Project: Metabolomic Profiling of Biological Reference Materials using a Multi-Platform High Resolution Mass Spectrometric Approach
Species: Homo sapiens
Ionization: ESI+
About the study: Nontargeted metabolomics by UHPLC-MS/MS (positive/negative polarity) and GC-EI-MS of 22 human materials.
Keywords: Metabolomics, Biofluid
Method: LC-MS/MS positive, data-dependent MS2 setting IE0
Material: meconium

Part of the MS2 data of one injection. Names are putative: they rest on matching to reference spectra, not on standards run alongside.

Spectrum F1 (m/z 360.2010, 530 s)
m/z 60.081: 6 (C3H10N+) / 85.028: 4 (C4H5O2+) / 86.096: 1 (C5H12N+) / 93.070: 1 / 95.049: 1 / 97.065: 1 (C6H9O+) / 121.065: 1 (C8H9O+) / 135.080: 1 (C9H11O+) / 139.075: 13 (C8H11O2+) / 144.102: 2 (C7H14NO2+) / 145.049: 1 / 153.091: 1 (C9H13O2+) / 157.086: 9 (C8H13O3+) / 163.075: 2 (C10H11O2+ (loss of C7H19NO5)) / 181.085: 2 (C10H13O3+ (loss of C7H17NO4)) / 199.096: 4 (C10H15O4+ (loss of C7H15NO3)) / 227.091: 1 (C11H15O5+ (loss of C6H15NO2)) / 239.091: 10 / 265.107: 20 (C14H17O5+ (loss of C3H13NO2)) / 283.117: 9 (C14H19O6+ (loss of C3H11NO)) / 301.127: 1 (C14H21O7+ (loss of C3H9N)) / 360.201: 100 (C17H30NO7+ precursor)
Annotation?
Ion C17H30NO7+, likely [M+H]+ of C17H29NO7; structure open. Class: Fatty Acyls.

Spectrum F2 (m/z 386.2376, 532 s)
m/z 87.044: 17 (C4H7O2+) / 89.060: 52 (C4H9O2+) / 103.039: 100 (C4H7O3+) / 119.070: 7 (C5H11O3+) / 121.086: 4 (C5H13O3+) / 131.070: 16 (C6H11O3+) / 133.086: 77 (C6H13O3+) / 147.065: 23 (C6H11O4+) / 163.096: 7 (C7H15O4+) / 175.096: 12 (C8H15O4+) / 177.112: 23 (C8H17O4+) / 191.091: 12 (C8H15O5+ (loss of C8H21NO4)) / 207.122: 14 (C9H19O5+ (loss of C7H17NO4)) / 219.123: 5 / 221.138: 5 (C10H21O5+ (loss of C6H15NO4)) / 235.117: 20 / 239.147: 4 / 295.175: 13 (C13H27O7+ (loss of C3H9NO2)) / 313.185: 10 (C13H29O8+ (loss of C3H7NO)) / 323.170: 10 (C14H27O8+ (loss of C2H9NO)) / 341.180: 92 (C14H29O9+ (loss of C2H7N)) / 386.238: 24 (C16H36NO9+ precursor)
What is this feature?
Ion C16H36NO9+, likely [M+NH4]+ of C16H32O9; structure open.
Ranked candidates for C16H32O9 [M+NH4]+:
CCOC(=O)COCCOCCOCCOCCOCCOCCO (0.14)
none of these (0.86)

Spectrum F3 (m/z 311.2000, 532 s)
m/z 81.070: 34 (C6H9+) / 131.085: 5 (C10H11+ (loss of C11H16O2)) / 145.101: 4 (C11H13+ (loss of C10H14O2)) / 155.085: 4 (C12H11+ (loss of C9H16O2)) / 157.101: 10 (C12H13+ (loss of C9H14O2)) / 183.117: 4 (C14H15+ (loss of C7H12O2)) / 195.117: 4 (C15H15+ (loss of C6H12O2)) / 209.133: 4 (C16H17+ (loss of C5H10O2)) / 223.148: 5 (C17H19+ (loss of C4H8O2)) / 225.164: 8 (C17H21+ (loss of C4H6O2)) / 235.148: 4 (C18H19+ (loss of C3H8O2)) / 237.163: 4 (C18H21+ (loss of C3H6O2)) / 245.154: 4 (C16H21O2+ (loss of C5H6)) / 249.164: 9 (C19H21+ (loss of C2H6O2)) / 251.179: 19 (C19H23+ (loss of C2H4O2)) / 252.187: 10 (C19H24+•) / 265.194: 6 (C20H25+ (loss of CH2O2)) / 269.190: 4 (C19H25O+ (loss of C2H2O)) / 275.179: 9 (C21H23+ (loss of 2 H2O)) / 283.205: 4 (C20H27O+ (loss of CO)) / 293.190: 33 (C21H25O+ (loss of H2O)) / 311.200: 100 (C21H27O2+ precursor)
Best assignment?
The ion is C21H27O2+. Class: Steroids and steroid derivatives.

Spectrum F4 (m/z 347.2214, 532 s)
m/z 81.070: 5 (C6H9+) / 95.086: 4 (C7H11+) / 147.117: 7 (C11H15+) / 159.117: 5 (C12H15+ (loss of C9H16O4)) / 171.081: 4 (C12H11O+ (loss of C9H20O3)) / 173.096: 7 (C12H13O+ (loss of C9H18O3)) / 216.050: 4 / 249.164: 5 (C19H21+ (loss of C2H10O4)) / 251.181: 9 / 265.194: 4 (C20H25+ (loss of CH6O4)) / 267.174: 5 (C19H23O+ (loss of C2H8O3)) / 269.190: 23 (C19H25O+ (loss of C2H6O3)) / 281.190: 7 (C20H25O+ (loss of CH6O3)) / 287.103: 7 / 287.200: 10 (C19H27O2+ (loss of C2H4O2)) / 293.189: 9 (C21H25O+ (loss of 3 H2O)) / 299.201: 7 (C20H27O2+ (loss of CH4O2)) / 301.118: 7 / 311.103: 4 / 311.200: 20 (C21H27O2+ (loss of 2 H2O)) / 329.210: 39 (C21H29O3+ (loss of H2O)) / 347.222: 100 (C21H31O4+ precursor)
Which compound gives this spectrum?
The ion is C21H31O4+.

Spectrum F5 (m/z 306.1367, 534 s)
m/z 71.049: 8 (C4H7O+) / 81.070: 5 (C6H9+) / 85.028: 4 (C4H5O2+) / 88.039: 17 (C3H6NO2+) / 93.070: 5 (C7H9+) / 95.086: 4 / 105.070: 8 (C8H9+) / 107.085: 90 (C8H11+ (loss of C5H13NO5S)) / 121.101: 21 (C9H13+ (loss of C4H11NO5S)) / 122.027: 24 (C3H8NO2S+ (loss of C10H16O3)) / 123.080: 14 (C8H11O+ (loss of C5H13NO4S)) / 131.085: 10 (C10H11+ (loss of C3H13NO5S)) / 141.091: 21 (C8H13O2+ (loss of C5H11NO3S)) / 149.096: 100 (C10H13O+ (loss of C3H11NO4S)) / 167.107: 75 (C10H15O2+ (loss of C3H9NO3S)) / 185.117: 13 (C10H17O3+ (loss of C3H7NO2S)) / 199.079: 9 (C10H15O2S+ (loss of C3H9NO3)) / 201.094: 4 (C10H17O2S+ (loss of C3H7NO3)) / 242.120: 4 (C12H20NO2S+ (loss of CH2O2 + H2O)) / 288.126: 18 (C13H22NO4S+ (loss of H2O)) / 289.109: 20 (C13H21O5S+ (loss of NH3)) / 306.137: 34 (C13H24NO5S+ precursor)
Annotation?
The ion is C13H24NO5S+.

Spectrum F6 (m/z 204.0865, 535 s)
m/z 60.045: 7 (C2H6NO+ (loss of C6H8O4)) / 61.029: 6 (C2H5O2+ (loss of C6H9NO3)) / 67.983: 2 / 82.065: 3 / 84.044: 31 (C4H6NO+ (loss of C4H8O4)) / 92.078: 2 / 96.044: 5 (C5H6NO+ (loss of C3H8O4)) / 98.060: 8 (C5H8NO+ (loss of C3H6O4)) / 109.029: 3 (C6H5O2+ (loss of C2H9NO3)) / 114.054: 3 / 126.055: 100 (C6H8NO2+ (loss of C2H6O3)) / 127.039: 3 (C6H7O3+ (loss of C2H7NO2)) / 138.055: 88 (C7H8NO2+ (loss of CH6O3)) / 139.983: 3 / 144.066: 36 (C6H10NO3+ (loss of C2H4O2)) / 168.065: 18 (C8H10NO3+ (loss of 2 H2O)) / 183.133: 4 / 184.142: 2 / 186.075: 13 (C8H12NO4+ (loss of H2O)) / 204.087: 20 (C8H14NO5+ precursor)
Identity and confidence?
[M+H-H2O]+, C8H15NO6, CC(=O)NC1C(O)OC(CO)C(O)C1O, N-acetylglucosamine [level 2]

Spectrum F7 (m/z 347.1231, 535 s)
m/z 138.055: 4 (C7H8NO2+) / 164.070: 3 (C9H10NO2+ (loss of C8H9NO4)) / 166.050: 7 (C8H8NO3+ (loss of C9H11NO3)) / 182.081: 9 (C9H12NO3+ (loss of C8H7NO3)) / 226.086: 6 (C14H12NO2+ (loss of C3H7NO4)) / 240.101: 2 (C15H14NO2+ (loss of C2H5NO4)) / 241.097: 5 (C14H13N2O2+ (loss of C3H6O4)) / 256.097: 2 (C15H14NO3+ (loss of C2H5NO3)) / 258.113: 1 (C15H16NO3+ (loss of C2H3NO3)) / 267.113: 2 (C16H15N2O2+ (loss of CH4O4)) / 268.096: 8 (C16H14NO3+ (loss of CH5NO3)) / 269.092: 9 (C15H13N2O3+ (loss of C2H6O3)) / 283.107: 4 (C16H15N2O3+ (loss of CH2O2 + H2O)) / 284.091: 2 (C16H14NO4+ (loss of CH5NO2)) / 286.107: 8 (C16H16NO4+ (loss of CH3NO2)) / 287.102: 18 (C15H15N2O4+ (loss of C2H4O2)) / 293.092: 2 (C17H13N2O3+ (loss of 3 H2O)) / 301.118: 15 (C16H17N2O4+ (loss of CH2O2)) / 311.102: 7 (C17H15N2O4+ (loss of 2 H2O)) / 319.128: 6 (C16H19N2O5+ (loss of CO)) / 329.113: 6 (C17H17N2O5+ (loss of H2O)) / 347.123: 100 (C17H19N2O6+ precursor)
Annotation?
Ion C17H19N2O6+, likely [M+H]+ of C17H18N2O6; structure open.

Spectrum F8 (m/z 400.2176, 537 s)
m/z 59.049: 4 (C3H7O+) / 87.044: 6 (C4H7O2+) / 89.060: 5 (C4H9O2+) / 103.039: 100 (C4H7O3+) / 103.075: 13 (C5H11O2+) / 119.070: 4 / 121.086: 3 / 131.070: 4 / 133.086: 7 (C6H13O3+) / 147.065: 31 (C6H11O4+) / 147.102: 3 / 163.096: 8 (C7H15O4+) / 191.091: 17 (C8H15O5+) / 207.123: 8 (C9H19O5+ (loss of C7H15NO5)) / 235.117: 22 (C10H19O6+ (loss of C6H15NO4)) / 251.149: 3 / 272.201: 7 / 279.143: 32 (C12H23O7+ (loss of C4H11NO3)) / 309.154: 30 (C13H25O8+ (loss of C3H9NO2)) / 320.221: 12 / 355.159: 23 (C14H27O10+ (loss of C2H7N)) / 400.220: 31 (C16H34NO10+ precursor)
Best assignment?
Ion C16H34NO10+, likely [M+NH4]+ of C16H30O10; structure open. Class: Carboxylic acids and derivatives.
Ranked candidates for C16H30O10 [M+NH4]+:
COC(=O)CCOCCOCCOCCOCCOCCOCC(=O)O (0.14)
CCOC(=O)COCCOCCOCCOCCOCCOCC(=O)O (in silico) (0.11)
none of these (0.75)

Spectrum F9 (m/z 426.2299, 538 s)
m/z 105.070: 5 (C8H9+) / 107.085: 4 (C8H11+) / 122.027: 13 (C3H8NO2S+) / 133.101: 4 / 143.085: 3 / 145.101: 7 (C11H13+) / 151.112: 7 (C10H15O+) / 157.101: 5 (C12H13+) / 159.116: 4 (C12H15+) / 195.116: 5 (C15H15+) / 209.132: 5 (C16H17+) / 249.164: 5 (C19H21+ (loss of C3H15NO5S)) / 251.179: 32 (C19H23+ (loss of C3H13NO5S)) / 269.190: 49 (C19H25O+ (loss of C3H11NO4S)) / 283.151: 17 (C19H23S+ (loss of C3H13NO5)) / 287.200: 10 (C19H27O2+ (loss of C3H9NO3S)) / 301.162: 19 (C19H25OS+ (loss of C3H11NO4)) / 303.177: 6 (C19H27OS+ (loss of C3H9NO4)) / 333.220: 3 / 390.209: 100 (C22H32NO3S+ (loss of 2 H2O)) / 408.217: 11 / 426.224: 4
Which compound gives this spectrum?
Best ion formula, uncertain: C22H36NO5S+.

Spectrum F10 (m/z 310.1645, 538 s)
m/z 59.049: 1 / 60.081: 14 (C3H10N+) / 84.081: 2 / 85.028: 73 (C4H5O2+) / 88.047: 1 / 92.079: 2 / 103.039: 5 (C4H7O3+) / 103.076: 1 / 104.043: 2 / 107.086: 1 / 121.064: 3 (C8H9O+ (loss of C8H15NO4)) / 126.021: 1 / 144.102: 3 / 147.065: 1 / 149.060: 29 (C9H9O2+ (loss of C7H15NO3)) / 167.070: 2 / 173.092: 4 / 251.091: 17 (C13H15O5+ (loss of C3H9N)) / 251.130: 1 / 264.080: 5 / 310.165: 100 (C16H24NO5+ precursor)
What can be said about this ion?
The ion is C16H24NO5+.

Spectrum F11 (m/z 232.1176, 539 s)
m/z 57.070: 73 (C4H9+ (loss of C6H9NO5)) / 84.044: 20 (C4H6NO+ (loss of C6H12O4)) / 85.028: 4 / 85.065: 14 (C5H9O+ (loss of C5H9NO4)) / 92.079: 5 / 102.055: 22 (C4H8NO2+ (loss of C6H10O3)) / 130.050: 83 (C5H8NO3+ (loss of C5H10O2)) / 148.060: 100 (C5H10NO4+ (loss of C5H8O)) / 174.128: 7 / 186.113: 3 / 214.107: 6 (C10H16NO4+ (loss of H2O))
What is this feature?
Ion C10H18NO5+, likely [M+H]+ of C10H17NO5; structure open.
Ranked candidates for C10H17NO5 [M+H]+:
CC(C)CC(=O)NC(CCC(=O)O)C(=O)O (0.32)
Glu-C5:0, CCCCC(=O)NC(CCC(=O)O)C(=O)O (in silico) (0.03)
none of these (0.65)

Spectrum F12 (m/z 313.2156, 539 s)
m/z 81.070: 5 (C6H9+) / 85.065: 13 (C5H9O+) / 95.086: 6 (C7H11+) / 109.101: 4 (C8H13+) / 145.101: 5 (C11H13+ (loss of C10H16O2)) / 147.117: 5 (C11H15+ (loss of C10H14O2)) / 157.101: 8 (C12H13+ (loss of C9H16O2)) / 159.116: 5 (C12H15+ (loss of C9H14O2)) / 169.101: 4 (C13H13+ (loss of C8H16O2)) / 171.117: 7 (C13H15+ (loss of C8H14O2)) / 197.132: 4 (C15H17+ (loss of C6H12O2)) / 211.148: 4 (C16H19+ (loss of C5H10O2)) / 237.163: 6 (C18H21+ (loss of C3H8O2)) / 250.082: 11 / 251.179: 5 (C19H23+ (loss of C2H6O2)) / 253.195: 18 (C19H25+ (loss of C2H4O2)) / 255.174: 9 (C18H23O+ (loss of C3H6O)) / 269.190: 5 (C19H25O+ (loss of C2H4O)) / 271.205: 7 (C19H27O+ (loss of C2H2O)) / 277.195: 14 (C21H25+ (loss of 2 H2O)) / 295.205: 62 (C21H27O+ (loss of H2O)) / 313.216: 100 (C21H29O2+ precursor)
What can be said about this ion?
The ion is C21H29O2+.

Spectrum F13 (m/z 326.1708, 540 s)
m/z 60.081: 2 / 70.065: 11 (C4H8N+) / 72.081: 4 / 84.044: 2 / 85.028: 9 (C4H5O2+) / 116.071: 100 (C5H10NO2+) / 119.085: 3 / 147.080: 4 / 165.054: 1 / 165.091: 1 / 183.113: 23 (C9H15N2O2+ (loss of C6H9NO3)) / 196.133: 3 / 208.133: 5 (C12H18NO2+ (loss of C3H6N2O3)) / 211.107: 3
What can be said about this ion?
The ion is C15H24N3O5+. Class: Carboxylic acids and derivatives.
Ranked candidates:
Glu-Val-Pro, CC(C)C(NC(=O)C(N)CCC(=O)O)C(=O)N1CCCC1C(=O)O as [M+H-H2O]+ (0.10)
CC(C)C(NC(=O)C1CCC(=O)N1)C(=O)N1CCCC1C(=O)O as [M+H]+ (in silico) (0.07)
none of these (0.83)

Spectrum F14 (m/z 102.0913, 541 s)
m/z 55.934: 1 / 56.050: 7 (C3H6N+ (loss of C2H6O)) / 56.965: 10 / 57.070: 1 / 58.065: 8 (C3H8N+ (loss of C2H4O)) / 60.045: 15 (C2H6NO+ (loss of C3H6)) / 60.958: 3 / 61.040: 22 / 72.044: 2 (C3H6NO+ (loss of C2H6)) / 72.081: 2 (C4H10N+ (loss of CH2O)) / 74.060: 16 (C3H8NO+ (loss of C2H4)) / 74.096: 13 (C4H12N+ (loss of CO)) / 78.997: 5 / 79.018: 2 / 83.979: 1 / 84.044: 5 / 84.089: 2 / 85.028: 4 / 87.068: 34 / 88.023: 4 / 97.008: 30 / 102.091: 100 (C5H12NO+ precursor)
What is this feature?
The ion is C5H12NO+.

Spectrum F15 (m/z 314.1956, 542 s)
m/z 60.081: 6 (C3H10N+) / 81.070: 3 (C6H9+) / 85.028: 27 (C4H5O2+) / 93.070: 9 (C7H9+) / 95.049: 2 (C6H7O+) / 107.085: 7 (C8H11+) / 109.101: 5 (C8H13+) / 111.080: 3 (C7H11O+) / 117.069: 3 (C9H9+ (loss of C7H19NO5)) / 125.096: 8 (C8H13O+ (loss of C8H15NO4)) / 135.080: 25 (C9H11O+ (loss of C7H17NO4)) / 144.101: 3 (C7H14NO2+ (loss of C9H14O3)) / 153.091: 36 (C9H13O2+ (loss of C7H15NO3)) / 171.101: 15 (C9H15O3+ (loss of C7H13NO2)) / 209.043: 2 / 254.197: 3 / 255.122: 13 (C13H19O5+ (loss of C3H9N)) / 279.210: 2 / 296.207: 6 / 296.237: 2 / 297.220: 2 / 314.195: 100 (C16H28NO5+ precursor)
What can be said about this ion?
acylcarnitine; CAR 9:2;O; C16H27NO5; [M+H]+.

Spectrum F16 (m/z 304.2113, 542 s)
m/z 60.081: 10 (C3H10N+) / 84.081: 4 (C5H10N+) / 85.028: 58 (C4H5O2+) / 95.085: 2 / 97.101: 3 (C7H13+) / 120.011: 2 / 122.027: 2 / 123.080: 5 (C8H11O+ (loss of C7H19NO4)) / 125.096: 10 (C8H13O+ (loss of C7H17NO4)) / 143.070: 3 (C7H11O3+ (loss of C8H19NO2)) / 143.106: 2 (C8H15O2+ (loss of C7H15NO3)) / 144.102: 6 (C7H14NO2+ (loss of C8H16O3)) / 145.105: 3 / 147.080: 2 / 155.106: 3 (C9H15O2+ (loss of C6H15NO3)) / 165.091: 2 / 188.074: 4 / 197.081: 3 / 227.128: 35 (C12H19O4+ (loss of C3H11NO)) / 241.134: 4 / 286.110: 3 / 304.211: 100 (C15H30NO5+ precursor)
Which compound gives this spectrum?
acylcarnitine; CAR 8:0;O; C15H29NO5; [M+H]+. Only the carbons, unsaturation and extra oxygens of the chain are known.

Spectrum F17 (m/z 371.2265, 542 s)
m/z 73.065: 1 / 87.044: 4 / 89.060: 100 (C4H9O2+) / 107.070: 3 / 116.071: 1 / 131.070: 1 / 133.086: 68 (C6H13O3+) / 149.117: 1 / 177.112: 16 (C8H17O4+ (loss of C8H18O5)) / 221.138: 2 / 239.149: 2 / 240.098: 1 / 283.175: 2 / 327.200: 2 / 371.226: 8 (C16H35O9+ precursor)
Best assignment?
C16H34O9, seen as [M+H]+; assigned to Octaethylene glycol, OCCOCCOCCOCCOCCOCCOCCOCCO.
Ranked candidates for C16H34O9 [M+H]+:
Octaethylene glycol, OCCOCCOCCOCCOCCOCCOCCOCCO (0.92)
none of these (0.08)

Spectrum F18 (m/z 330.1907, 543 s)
m/z 60.081: 12 (C3H10N+) / 79.054: 1 / 81.070: 2 (C6H9+) / 85.028: 26 (C4H5O2+) / 95.085: 3 (C7H11+) / 105.070: 3 (C8H9+) / 123.080: 22 (C8H11O+) / 123.117: 3 (C9H15+) / 126.022: 2 / 133.064: 1 / 141.091: 3 (C8H13O2+ (loss of C8H15NO4)) / 144.102: 3 (C7H14NO2+ (loss of C9H14O4)) / 151.075: 32 (C9H11O2+ (loss of C7H17NO4)) / 151.110: 1 / 169.086: 9 (C9H13O3+ (loss of C7H15NO3)) / 187.096: 3 (C9H15O4+ (loss of C7H13NO2)) / 225.112: 6 (C12H17O4+ (loss of C4H11NO2)) / 253.107: 9 (C13H17O5+ (loss of C3H11NO)) / 253.143: 5 (C14H21O4+ (loss of C2H7NO2)) / 271.117: 4 (C13H19O6+ (loss of C3H9N)) / 312.205: 1 / 330.191: 100 (C16H28NO6+ precursor)
Identity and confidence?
acylcarnitine; CAR 9:2;O2; C16H27NO6; [M+H]+.

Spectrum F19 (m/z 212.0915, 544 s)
m/z 61.026: 2 / 92.080: 5 / 94.065: 61 (C6H8N+ (loss of C4H6O4)) / 124.076: 85 (C7H10NO+ (loss of C3H4O3)) / 134.060: 10 (C8H8NO+ (loss of C2H6O3)) / 136.076: 28 (C8H10NO+ (loss of C2H4O3)) / 148.076: 34 (C9H10NO+ (loss of CH2O2 + H2O)) / 150.091: 4 (C9H12NO+ (loss of CH2O3)) / 152.071: 78 (C8H10NO2+ (loss of C2H4O2)) / 154.086: 100 (C8H12NO2+ (loss of C2H2O2)) / 164.070: 10 (C9H10NO2+ (loss of CH4O2)) / 166.086: 59 (C9H12NO2+ (loss of CH2O2)) / 182.082: 3 / 184.006: 11 / 184.096: 3 / 194.081: 85 (C10H12NO3+ (loss of H2O)) / 212.091: 41 (C10H14NO4+ precursor)
Which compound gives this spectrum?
Ion C10H14NO4+, likely [M+H]+ of C10H13NO4; structure open.

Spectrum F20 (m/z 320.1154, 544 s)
m/z 74.006: 9 (C2H4NS+) / 107.049: 8 (C7H7O+) / 117.070: 12 (C9H9+) / 122.027: 34 (C3H8NO2S+ (loss of C10H14O4)) / 126.021: 9 (C2H8NO3S+ (loss of C11H14O3)) / 135.080: 62 (C9H11O+ (loss of C4H11NO5S)) / 145.064: 7 (C10H9O+ (loss of C3H13NO5S)) / 153.091: 12 (C9H13O2+ (loss of C4H9NO4S)) / 163.075: 78 (C10H11O2+ (loss of C3H11NO4S)) / 181.086: 100 (C10H13O3+ (loss of C3H9NO3S)) / 199.096: 52 (C10H15O4+ (loss of C3H7NO2S)) / 202.107: 13 (C9H16NO4+ (loss of C4H6O2S)) / 238.089: 23 (C12H16NO2S+ (loss of CH6O4)) / 256.099: 24 / 266.083: 9 / 274.108: 70 / 284.058: 12 / 284.093: 60 / 302.068: 10 / 302.103: 14 / 303.088: 9 (C13H19O6S+ (loss of NH3)) / 320.115: 87 (C13H22NO6S+ precursor)
What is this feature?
Ion C13H22NO6S+, likely [M+H]+ of C13H21NO6S; structure open. Class: Carboxylic acids and derivatives.

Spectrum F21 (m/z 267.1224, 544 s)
m/z 81.070: 34 (C6H9+ (loss of C8H10O5)) / 85.028: 37 (C4H5O2+ (loss of C10H14O3)) / 97.065: 18 (C6H9O+ (loss of C8H10O4)) / 121.065: 28 (C8H9O+ (loss of C6H10O4)) / 143.086: 18 (C11H11+ (loss of C3H8O5)) / 155.085: 28 (C12H11+ (loss of C2H8O5)) / 157.101: 83 (C12H13+ (loss of C2H6O5)) / 159.117: 28 (C12H15+ (loss of C2H4O5)) / 171.117: 21 (C13H15+ (loss of CH4O5)) / 185.096: 31 (C13H13O+ (loss of CH6O4)) / 201.127: 19 / 203.106: 59 (C13H15O2+ (loss of CH2O2 + H2O)) / 207.101: 33 (C12H15O3+ (loss of C2H4O2)) / 209.133: 25 / 213.091: 18 (C14H13O2+ (loss of 3 H2O)) / 221.117: 22 (C13H17O3+ (loss of CH2O2)) / 223.148: 70 / 225.127: 30 / 231.100: 54 / 249.111: 63 (C14H17O4+ (loss of H2O)) / 249.165: 82 / 267.122: 100 (C14H19O5+ precursor)
What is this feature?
The ion is C14H19O5+.

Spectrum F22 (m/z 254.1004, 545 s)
m/z 76.039: 1 (C2H6NO2+ (loss of C8H11NaO3)) / 81.070: 3 (C6H9+ (loss of C4H8NNaO5)) / 82.073: 2 / 85.028: 2 (C4H5O2+ (loss of C6H12NNaO3)) / 92.077: 1 / 109.101: 4 (C8H13+ (loss of C2H4NNaO5)) / 110.104: 2 / 133.101: 2 (C10H13+ (loss of H4NNaO5)) / 134.105: 2 / 137.060: 9 (C8H9O2+ (loss of C2H8NNaO3)) / 147.117: 3 / 152.031: 3 (C5H7NNaO3+ (loss of C5H10O2)) / 157.101: 3 / 158.105: 5 / 170.042: 12 (C5H9NNaO4+ (loss of C5H8O)) / 174.136: 2 / 179.070: 3 (C10H11O3+ (loss of H6NNaO2)) / 236.091: 2 / 254.100: 100 (C10H17NNaO5+ precursor)
Which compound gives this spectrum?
Ion C10H17NNaO5+, likely [M+Na]+ of C10H17NO5; structure open. Class: Carboxylic acids and derivatives. This ion alone may not settle the call.

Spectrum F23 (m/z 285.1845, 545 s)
m/z 81.070: 7 (C6H9+) / 97.065: 9 (C6H9O+ (loss of C13H16O)) / 109.101: 13 (C8H13+ (loss of C11H12O2)) / 121.064: 8 (C8H9O+ (loss of C11H16O)) / 155.085: 6 (C12H11+ (loss of C7H14O2)) / 157.101: 12 (C12H13+ (loss of C7H12O2)) / 159.117: 7 (C12H15+ (loss of C7H10O2)) / 171.116: 5 (C13H15+ (loss of C6H10O2)) / 187.112: 6 (C13H15O+ (loss of C6H10O)) / 201.126: 5 (C14H17O+ (loss of C5H8O)) / 203.107: 8 (C13H15O2+ (loss of C6H10)) / 209.132: 4 (C16H17+ (loss of C3H8O2)) / 221.116: 8 / 223.148: 18 (C17H19+ (loss of C2H6O2)) / 225.128: 17 (C16H17O+ (loss of C3H8O)) / 231.102: 8 / 239.180: 6 (C18H23+ (loss of CH2O2)) / 249.110: 11 / 249.163: 14 (C19H21+ (loss of 2 H2O)) / 267.117: 7 / 267.174: 100 (C19H23O+ (loss of H2O)) / 285.184: 86 (C19H25O2+ precursor)
What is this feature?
The ion is C19H25O2+.

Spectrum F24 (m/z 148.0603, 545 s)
m/z 56.050: 2 (C3H6N+ (loss of C2H4O4)) / 84.044: 100 (C4H6NO+ (loss of CH2O2 + H2O)) / 85.028: 2 (C4H5O2+ (loss of CH5NO2)) / 92.057: 2 / 97.008: 1 / 102.055: 39 (C4H8NO2+ (loss of CH2O2)) / 120.052: 2 / 120.089: 1 / 130.050: 34 (C5H8NO3+ (loss of H2O)) / 148.060: 11 (C5H10NO4+ precursor)
What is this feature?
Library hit: glutamic acid; C5H9NO4; [M+H]+; NC(CCC(=O)O)C(=O)O.

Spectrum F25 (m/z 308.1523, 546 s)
m/z 67.054: 3 / 71.049: 26 (C4H7O+) / 85.028: 3 / 85.065: 34 (C5H9O+) / 88.039: 3 / 91.054: 4 (C7H7+) / 107.086: 4 (C8H11+) / 109.101: 10 (C8H13+ (loss of C5H13NO5S)) / 122.027: 6 (C3H8NO2S+ (loss of C10H18O3)) / 123.117: 4 / 133.101: 37 (C10H13+ (loss of C3H13NO5S)) / 139.112: 3 / 151.112: 51 (C10H15O+ (loss of C3H11NO4S)) / 169.122: 100 (C10H17O2+ (loss of C3H9NO3S)) / 183.084: 3 / 187.133: 9 (C10H19O3+ (loss of C3H7NO2S)) / 201.094: 13 (C10H17O2S+ (loss of C3H9NO3)) / 219.104: 3 / 245.121: 5 (C12H21O3S+ (loss of CH5NO2)) / 290.143: 6 (C13H24NO4S+ (loss of H2O)) / 291.126: 31 (C13H23O5S+ (loss of NH3)) / 308.153: 23 (C13H26NO5S+ precursor)
Best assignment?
The ion is C13H26NO5S+.
